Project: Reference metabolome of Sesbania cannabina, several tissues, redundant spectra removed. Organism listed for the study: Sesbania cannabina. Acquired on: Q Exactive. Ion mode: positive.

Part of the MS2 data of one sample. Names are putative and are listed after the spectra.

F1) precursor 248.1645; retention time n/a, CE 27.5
strong (>30%): 248.1645 [C15H22NO2+ precursor]
medium (5-30%): 118.0653 [C8H8N+] 176.1434 [C12H18N+ loss of C3H4O2] 190.0862 [C11H12NO2+ loss of C4H10]
weak (<5%): 70.0659 [C4H8N+] 81.0705 [C6H9+] 146.0961 [C10H12N+] 202.1585 [C14H20N+ loss of CH2O2] 204.1015 [C12H14NO2+ loss of C3H8] 218.1173 [C13H16NO2+ loss of C2H6]
F2) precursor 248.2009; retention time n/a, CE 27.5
strong (>30%): 248.2007 [C16H26NO+ precursor]
medium (5-30%): 118.0653 [C8H8N+] 162.0912 [C10H12NO+ loss of C6H14] 176.1069 [C11H14NO+ loss of C5H12] 204.1746 [C14H22N+ loss of C2H4O]
weak (<5%): 85.0290 132.0808 [C9H10N+] 146.0959 [C10H12N+] 152.1433 [C10H18N+ loss of C6H8O] 190.1222 [C12H16NO+ loss of C4H10]
F3) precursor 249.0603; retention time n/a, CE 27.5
strong (>30%): 67.0550 [C5H7+] 69.0342 [C4H5O+] 79.0549 [C6H7+] 81.0341 [C5H5O+] 85.0290 [C4H5O2+] 87.0082 [C3H3O3+] 93.0703 [C7H9+] 97.0289 [C5H5O2+] 121.1014 127.0391 [C6H7O3+]
F4) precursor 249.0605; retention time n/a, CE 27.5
strong (>30%): 67.0550 [C5H7+] 69.0343 [C4H5O+] 79.0549 [C6H7+] 81.0341 [C5H5O+] 85.0290 [C4H5O2+] 87.0082 [C3H3O3+] 93.0703 [C7H9+] 97.0288 [C5H5O2+] 121.1014 127.0390 [C6H7O3+]
F5) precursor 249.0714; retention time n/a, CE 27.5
strong (>30%): 58.0296 [C2H4NO+] 85.0290 [C4H5O2+] 100.0398 [C4H6NO2+] 101.0237 [C4H5O3+] 110.0239 [C5H4NO2+] 128.0343 [C5H6NO3+] 146.0448 [C5H8NO4+] 174.0397 [C6H8NO5+ loss of C2H5NO2] 188.0552 [C7H10NO5+ loss of CH3NO2] 231.0611 [C8H11N2O6+ loss of H2O]
F6) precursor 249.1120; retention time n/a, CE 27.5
strong (>30%): 159.0805 [C11H11O+ loss of C3H6O3] 249.1121 [C14H17O4+ precursor]
medium (5-30%): 128.0621 [C10H8+•] 129.0700 [C10H9+] 131.0856 [C10H11+] 141.0697 [C11H9+] 144.0568 [C10H8O+•] 157.0648 [C11H9O+ loss of C3H8O3] 187.0753 [C12H11O2+ loss of C2H6O2] 204.0779 [C12H12O3+•]
F7) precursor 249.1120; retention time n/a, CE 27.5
strong (>30%): 145.0648 [C10H9O+] 159.0806 [C11H11O+ loss of C3H6O3] 249.1120 [C14H17O4+ precursor]
medium (5-30%): 91.0547 [C7H7+] 115.0545 [C9H7+] 117.0701 [C9H9+] 129.0700 [C10H9+] 131.0856 [C10H11+] 187.0754 [C12H11O2+ loss of C2H6O2] 204.0780 [C12H12O3+•]
F8) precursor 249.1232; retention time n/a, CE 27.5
strong (>30%): 72.0451 [C3H6NO+] 134.0965 [C9H12N+] 249.1235 [C13H17N2O3+ precursor]
medium (5-30%): 118.0652 [C8H8N+] 119.0732 160.1121 [C11H14N+ loss of C2H3NO3] 203.1179 [C12H15N2O+ loss of CH2O2] 205.1335 [C12H17N2O+ loss of CO2] 231.1129 [C13H15N2O2+ loss of H2O] 232.0968 [C13H14NO3+ loss of NH3]
F9) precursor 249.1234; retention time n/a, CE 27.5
strong (>30%): 72.0451 [C3H6NO+] 134.0964 [C9H12N+] 249.1234 [C13H17N2O3+ precursor]
medium (5-30%): 118.0653 [C8H8N+] 136.0618 160.1120 [C11H14N+ loss of C2H3NO3] 203.1181 [C12H15N2O+ loss of CH2O2] 205.1335 [C12H17N2O+ loss of CO2] 231.1125 [C13H15N2O2+ loss of H2O] 232.0969 [C13H14NO3+ loss of NH3]
F10) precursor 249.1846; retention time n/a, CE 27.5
strong (>30%): 203.1795 [C15H23+ loss of CH2O2]
medium (5-30%): 93.0703 [C7H9+] 95.0860 [C7H11+] 105.0702 [C8H9+] 107.0859 [C8H11+] 119.0857 [C9H11+] 121.1012 [C9H13+] 133.1011 [C10H13+] 147.1167 [C11H15+] 249.1850 [C16H25O2+ precursor]
F11) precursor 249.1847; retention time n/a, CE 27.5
strong (>30%): 203.1797 [C15H23+ loss of CH2O2]
medium (5-30%): 81.0705 [C6H9+] 95.0861 [C7H11+] 105.0704 [C8H9+] 107.0858 [C8H11+] 109.1015 [C8H13+] 119.0857 [C9H11+] 133.1013 [C10H13+] 147.1168 [C11H15+] 249.1851 [C16H25O2+ precursor]
F12) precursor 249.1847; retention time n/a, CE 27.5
strong (>30%): 203.1797 [C15H23+ loss of CH2O2]
medium (5-30%): 81.0705 [C6H9+] 95.0861 [C7H11+] 105.0704 [C8H9+] 107.0858 [C8H11+] 109.1015 [C8H13+] 119.0857 [C9H11+] 133.1013 [C10H13+] 147.1168 [C11H15+] 249.1851 [C16H25O2+ precursor]

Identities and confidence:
F1 (248.1645): C15H22NO2+; most likely C15H21NO2 as [M+H]+. No structure assigned.
F2 (248.2009): C16H26NO+; most likely C16H25NO as [M+H]+. No structure assigned.
F3 (249.0603): Ion formula C9H13O8+; adduct and structure open.
Chance of each structure for C9H14O9 [M+H-H2O]+: O=C(O)CC(=O)OCC1OC(O)C(O)C(O)C1O (0.27); not listed (0.73)
F4 (249.0605): Ion formula C9H13O8+; adduct and structure open.
Chance of each structure for C9H14O9 [M+H-H2O]+: O=C(O)CC(=O)OCC1OC(O)C(O)C(O)C1O (0.27); not listed (0.73)
F5 (249.0714): C8H13N2O7+; most likely C8H12N2O7 as [M+H]+. No structure assigned.
F6 (249.1120): Ion formula C14H17O4+; adduct and structure open.
F7 (249.1120): Ion formula C14H17O4+; adduct and structure open.
F8 (249.1232): Ion formula C13H17N2O3+; adduct and structure open.
F9 (249.1234): Ion formula C13H17N2O3+; adduct and structure open.
F10 (249.1846): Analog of b-Caryophyllene oxide (C=C1CCC2OC2(C)CCC2C1CC2(C)C); mass difference +27.9949, +CO. 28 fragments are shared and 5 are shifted. That gives C16H24O2 ([M+H]+). The formula is firmer than the structure.
F11 (249.1847): C16H25O2+; most likely C16H24O2 as [M+H]+. No structure assigned.
F12 (249.1847): C16H25O2+; most likely C16H24O2 as [M+H]+. No structure assigned.
